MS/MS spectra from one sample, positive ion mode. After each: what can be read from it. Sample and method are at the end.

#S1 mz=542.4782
55.0549(6) "C4H7+"; 57.0703(6) "C4H9+"; 67.0546(7) "C5H7+"; 69.0340(6) "C4H5O+"; 69.0703(9) "C5H9+"; 71.0859(5) "C5H11+"; 79.0544(6) "C6H7+"; 81.0701(44) "C6H9+"; 83.0493(6) "C5H7O+"; 85.0284(14) "C4H5O2+"; 85.0649(43) "C5H9O+"; 87.0441(7) "C4H7O2+"; 93.0697(28) "C7H9+"; 95.0855(31) "C7H11+"; 97.0648(8) "C6H9O+"; 101.0598(91) "C5H9O2+"; 105.0701(6) "C8H9+"; 107.0855(26) "C8H11+"; 109.0647(22) "C7H9O+"; 109.1015(15) "C8H13+"; 113.0599(18) "C6H9O2+"; 119.0856(16) "C9H11+"; 121.0648(9) "C8H9O+"; 121.1008(26); 123.0803(7); 123.1169(5) "C9H15+"; 127.0751(5) "C7H11O2+"; 131.0858(5) "C10H11+"; 133.1015(15); 135.1168(22) "C10H15+"; 149.1326(34) "C11H17+"; 151.1118(38) "C10H15O+"; 159.1172(58) "C12H15+"; 177.1273(37) "C12H17O+"; 195.1379(100) "C12H19O2+"; 447.3456(5)
Assignment: Level 4: C32H60O5 | [M+NH4]+. Elutes at 6.8 min.

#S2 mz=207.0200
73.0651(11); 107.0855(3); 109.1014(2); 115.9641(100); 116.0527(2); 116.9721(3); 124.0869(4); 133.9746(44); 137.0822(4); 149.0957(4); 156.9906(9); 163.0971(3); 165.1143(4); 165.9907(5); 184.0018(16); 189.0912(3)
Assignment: Unassigned. Elutes at 6.4 min.

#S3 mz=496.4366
57.0704(4); 67.0546(2); 69.0702(3); 71.0858(3); 81.0701(100) "C6H9+"; 83.0855(3); 85.0649(3); 89.0597(2); 93.0699(12) "C7H9+"; 95.0856(13) "C7H11+"; 97.0652(6) "C6H9O+"; 99.0440(4); 101.0599(7) "C5H9O2+"; 105.0701(3); 107.0857(8) "C8H11+"; 109.1011(2); 119.0853(2); 121.0647(4); 121.1011(8); 133.1005(4); 135.0806(2); 135.1169(29) "C10H15+"; 139.0753(3); 149.1327(20) "C11H17+"; 159.1171(23) "C12H15+"; 177.1276(70) "C12H17O+"; 195.1382(44) "C12H19O2+"; 250.2535(4); 447.3475(2); 461.4356(3)
Assignment: Best ion formula, uncertain: C30H58NO4+. (p = 0.53). Elutes at 6.6 min.

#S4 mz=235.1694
57.0705(14) "C4H9+"; 59.9324(3); 67.0545(3) "C5H7+"; 78.1006(3); 88.0216(4); 91.0545(4) "C7H7+ benzyl/tropylium"; 119.0852(4) "C9H11+"; 179.1067(22) "C11H15O2+"; 235.1693(100) "precursor"
Assignment: Best structure, with high confidence: 3,5-Ditert-butyl-4-hydroxybenzaldehyde, CC(C)(C)c1cc(C=O)cc(C(C)(C)C)c1O (C15H22O2, [M+H]+). (p = 0.95). Elutes at 8.6 min.
Ranked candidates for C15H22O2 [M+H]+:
95% 3,5-Ditert-butyl-4-hydroxybenzaldehyde, CC(C)(C)c1cc(C=O)cc(C(C)(C)C)c1O
5% none of these

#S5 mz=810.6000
55.0547(2); 57.0339(3); 57.0704(4) "C4H9+"; 59.0496(55) "C3H7O+"; 69.0703(3); 81.0702(12) "C6H9+"; 83.0857(2); 85.1013(2); 86.0966(7) "C5H12N+"; 87.0442(100) "C4H7O2+"; 88.0476(3); 93.0700(2); 95.0856(12) "C7H11+"; 97.0647(2); 99.0444(2); 99.0803(3); 105.0704(3); 107.0853(3); 109.1014(3); 111.0801(3); 115.0750(2); 117.0911(12) "C6H13O2+"; 121.1011(4); 123.1171(3); 124.9997(3); 125.0959(3); 127.1125(2); 133.1006(2); 135.1172(2); 146.9814(3); 175.1329(4); 184.0733(87) "C5H15NO4P+"; 185.0761(3); 193.1227(2); 203.1278(2); 447.3481(3)
Assignment: Lipid PC 38:4 (C46H84NO8P, [M+H]+); chains and positions are not fixed. (p = 0.90). Elutes at 7.0 min.

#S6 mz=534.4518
57.0703(11) "C4H9+"; 59.0496(27) "C3H7O+"; 67.0544(7) "C5H7+"; 69.0702(7) "C5H9+"; 71.0859(31) "C5H11+"; 79.0545(9) "C6H7+"; 81.0700(29) "C6H9+"; 87.0440(35) "C4H7O2+"; 89.0596(11); 95.0856(17) "C7H11+"; 99.0442(7) "C5H7O2+"; 103.0754(12) "C5H11O2+"; 107.0854(32) "C8H11+"; 111.0440(100) "C6H7O2+"; 119.0540(7); 121.1016(10); 133.1011(51); 147.1012(11) "C7H15O3+"; 159.1166(7) "C12H15+"; 161.0964(65) "C11H13O+"; 164.0445(8); 179.1071(82) "C11H15O2+"; 252.2403(10); 262.2516(24) "C18H32N+"; 269.2465(54) "C17H33O2+"; 270.2512(59); 271.2558(11); 447.3482(13) "C28H47O4+"; 490.3858(9)
Assignment: The ion is C33H60NO4+. (p = 0.93). Elutes at 6.8 min.

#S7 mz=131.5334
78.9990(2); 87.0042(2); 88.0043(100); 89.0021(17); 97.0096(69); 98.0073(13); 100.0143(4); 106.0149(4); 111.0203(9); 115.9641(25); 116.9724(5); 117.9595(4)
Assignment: No annotation. Elutes at 7.2 min.

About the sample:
Source: Homo sapiens
Instrument: Q Exactive
Material: nasal cavity
Extract: ethanol-water (9:1)
Method: C18 positive ESI, Q Exactive
Clinical group: healthy
Study: Amerindians UrbanizationGradient
Tags: feces, urine, skin, urban
